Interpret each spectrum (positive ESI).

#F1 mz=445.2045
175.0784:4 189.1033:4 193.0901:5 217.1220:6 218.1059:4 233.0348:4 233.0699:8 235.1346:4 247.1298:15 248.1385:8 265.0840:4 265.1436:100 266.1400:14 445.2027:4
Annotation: C21H33O10+; most likely C21H32O10 as [M+H]+. No structure assigned. Confidence 0.93. Retention time: 149 s.
Possible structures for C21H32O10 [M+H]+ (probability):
  dihydrophaseic acid 4-O-glucoside, CC(C=CC1(O)C2(C)COC1(C)CC(OC1OC(CO)C(O)C(O)C1O)C2)=CC(=O)O: 0.43
  not listed: 0.57
Fragment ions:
  m/z 217.1220 C14H17O2+
  m/z 265.1436 C15H21O4+ (loss of C6H12O6)
  m/z 445.2027 precursor

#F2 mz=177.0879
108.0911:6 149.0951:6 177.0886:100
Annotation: The ion is C9H14NaO2+. This ion alone may not settle the call. Confidence 0.96. Retention time: 257 s.
Fragment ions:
  m/z 149.0951 C8H14NaO+ (loss of CO)
  m/z 177.0886 precursor

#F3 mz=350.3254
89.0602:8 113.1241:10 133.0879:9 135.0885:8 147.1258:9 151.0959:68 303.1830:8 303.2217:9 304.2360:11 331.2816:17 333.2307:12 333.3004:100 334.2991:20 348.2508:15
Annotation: C19H44NO4+; most likely C19H40O4 as [M+NH4]+. No structure assigned. Confidence 0.91. Retention time: 416 s.
Possible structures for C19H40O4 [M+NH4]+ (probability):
  2-[2-(2-tridecoxyethoxy)ethoxy]ethanol, CCCCCCCCCCCCCOCCOCCOCCO: 0.50
  2-[2-[2-(11-methyldodecoxy)ethoxy]ethoxy]ethanol, CC(C)CCCCCCCCCCOCCOCCOCCO: 0.08
  not listed: 0.42
Fragment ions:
  m/z 151.0959 C6H15O4+ (loss of C13H29N)
  m/z 333.3004 C19H41O4+ (loss of NH3)
  m/z 334.2991 C18H40NO4+ (loss of CH4)

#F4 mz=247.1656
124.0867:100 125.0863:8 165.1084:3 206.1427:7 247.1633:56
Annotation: [M+NH4]+ of C11H19NO4; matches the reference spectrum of O=C(O)CCC(NC1CCCCC1)C(=O)O. Ambiguous: CC(=O)OCC(NC1CCCCC1)C(=O)O fits too. Retention time: 596 s.

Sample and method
Organism or sample type: Homo sapiens
Instrument: maXis
Material: skin swab
Method: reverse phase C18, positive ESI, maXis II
Treatment: decomposition of donor body outdoors
Extract: 80% methanol
Clinical group: deceased
Dataset: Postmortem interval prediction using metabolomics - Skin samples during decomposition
